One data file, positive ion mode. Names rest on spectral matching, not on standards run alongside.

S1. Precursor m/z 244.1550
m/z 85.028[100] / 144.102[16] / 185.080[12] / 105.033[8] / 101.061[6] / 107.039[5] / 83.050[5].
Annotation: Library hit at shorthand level: CAR 5:1 | C12H22NO4 | [M]+. Belongs to acylcarnitine. Retention time: 1.6 min.

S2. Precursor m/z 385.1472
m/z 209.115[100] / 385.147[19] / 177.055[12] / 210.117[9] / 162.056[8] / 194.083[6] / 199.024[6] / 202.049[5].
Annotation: Fragment formulas: 209.115 C10H18NaO3+, 199.024 C8H7O6+, 177.055 C10H9O3+. C16H26NaO9+; most likely C16H26O9 as [M+Na]+. No structure assigned. Retention time: 1.7 min.

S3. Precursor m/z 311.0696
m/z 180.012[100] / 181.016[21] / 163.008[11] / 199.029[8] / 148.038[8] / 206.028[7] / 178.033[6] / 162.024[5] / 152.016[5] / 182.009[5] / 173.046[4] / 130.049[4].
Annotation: C13H15N2O5S+; most likely C13H14N2O5S as [M+H]+. No structure assigned. Class: Carboxylic acids and derivatives. Retention time: 1.8 min.

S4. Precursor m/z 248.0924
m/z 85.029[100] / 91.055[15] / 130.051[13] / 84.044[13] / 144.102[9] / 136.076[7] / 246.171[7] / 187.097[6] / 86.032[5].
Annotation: C13H14NO4+; most likely C13H13NO4 as [M+H]+. No structure assigned. Retention time: 2.0 min.

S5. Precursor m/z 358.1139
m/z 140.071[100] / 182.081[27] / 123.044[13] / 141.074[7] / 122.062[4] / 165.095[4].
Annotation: C15H20NO9+; most likely C15H19NO9 as [M+H]+. No structure assigned. Class: Organooxygen compounds. Retention time: 2.1 min.
Candidates for C15H19NO9 [M+H]+, with the chance of each: 0.14 COc1ccc(NC(C)=O)c(OC2OC(C(=O)O)C(O)C(O)C2O)c1 (in silico) | 0.04 CC(=O)Nc1cc(O)c(C)cc1OC1OC(C(=O)O)C(O)C(O)C1O | 0.82 something else

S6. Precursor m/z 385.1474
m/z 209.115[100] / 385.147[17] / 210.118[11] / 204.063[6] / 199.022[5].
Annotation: C16H26NaO9+; most likely C16H26O9 as [M+Na]+. No structure assigned. Retention time: 2.1 min.

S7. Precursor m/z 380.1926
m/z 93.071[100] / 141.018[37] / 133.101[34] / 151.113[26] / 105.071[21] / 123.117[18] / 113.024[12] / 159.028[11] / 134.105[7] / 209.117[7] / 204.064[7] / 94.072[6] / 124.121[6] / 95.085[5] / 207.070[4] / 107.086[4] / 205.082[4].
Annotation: C16H30NO9+; most likely C16H26O9 as [M+NH4]+. No structure assigned. Retention time: 2.1 min.

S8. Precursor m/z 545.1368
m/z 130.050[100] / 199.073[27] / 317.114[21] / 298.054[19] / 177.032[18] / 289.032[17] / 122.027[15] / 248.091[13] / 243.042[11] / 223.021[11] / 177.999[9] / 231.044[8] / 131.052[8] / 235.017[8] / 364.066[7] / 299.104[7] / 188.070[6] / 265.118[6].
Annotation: Assigned ions: 199.073 C8H11N2O4+, 130.050 C5H8NO3+, 122.027 C3H8NO2S+. C21H29N4O9S2+; most likely C21H28N4O9S2 as [M+H]+. No structure assigned. Class: Carboxylic acids and derivatives. Retention time: 2.2 min.
Candidates for C21H28N4O9S2 [M+H]+, with the chance of each: 0.20 NC(CSSCC(NC(=O)CCC(NC(=O)Cc1ccccc1)C(=O)O)C(=O)NCC(=O)O)C(=O)O (in silico) | 0.80 something else

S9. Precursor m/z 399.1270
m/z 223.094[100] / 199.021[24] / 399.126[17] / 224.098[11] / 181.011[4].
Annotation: Fragments: 223.094 C10H16NaO4+, 199.021 C6H8NaO6+. C16H24NaO10+; most likely C16H24O10 as [M+Na]+. No structure assigned. Retention time: 2.2 min.

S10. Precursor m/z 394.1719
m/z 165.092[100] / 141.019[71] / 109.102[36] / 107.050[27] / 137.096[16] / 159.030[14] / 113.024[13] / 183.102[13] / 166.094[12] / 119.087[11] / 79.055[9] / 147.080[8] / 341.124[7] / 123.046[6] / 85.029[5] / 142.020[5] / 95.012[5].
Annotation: C16H28NO10+; most likely C16H24O10 as [M+NH4]+. No structure assigned. Retention time: 2.2 min.

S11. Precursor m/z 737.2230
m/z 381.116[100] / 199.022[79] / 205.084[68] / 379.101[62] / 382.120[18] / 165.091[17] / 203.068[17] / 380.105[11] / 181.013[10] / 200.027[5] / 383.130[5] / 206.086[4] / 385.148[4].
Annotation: Not annotated. Retention time: 2.6 min.

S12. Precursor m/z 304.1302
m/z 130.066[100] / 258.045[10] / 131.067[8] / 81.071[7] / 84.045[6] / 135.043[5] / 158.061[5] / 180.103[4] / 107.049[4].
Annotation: C15H18N3O4+; most likely C15H17N3O4 as [M+H]+. No structure assigned. Class: Carboxylic acids and derivatives. Retention time: 2.7 min.
Candidates for C15H17N3O4 [M+H]+, with the chance of each: 0.20 indol-3-ylacetylglutamine, NC(=O)CCC(NC(=O)Cc1c[nH]c2ccccc12)C(=O)O | 0.03 NC(=O)C(CCC(=O)O)NC(=O)Cc1c[nH]c2ccccc12 (in silico) | 0.77 something else

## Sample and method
Sample origin: Homo sapiens
Instrument: maXis
Preparation in this study: Swabs extracted in 90% ethanol; samples injected in 50% MeOH with 1 uM sulfadimethoxine; C18 reversed-phase UHPLC on a Bruker maXis Impact, positive mode MS/MS.
Study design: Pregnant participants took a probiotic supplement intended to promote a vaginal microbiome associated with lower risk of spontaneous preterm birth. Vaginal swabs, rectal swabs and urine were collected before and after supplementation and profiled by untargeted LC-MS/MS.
Sample: method: C18 RP-UHPLC, positive, Bruker maXis Impact; material: urine; treatment: after probiotic supplement; clinical group: pregnant
Project: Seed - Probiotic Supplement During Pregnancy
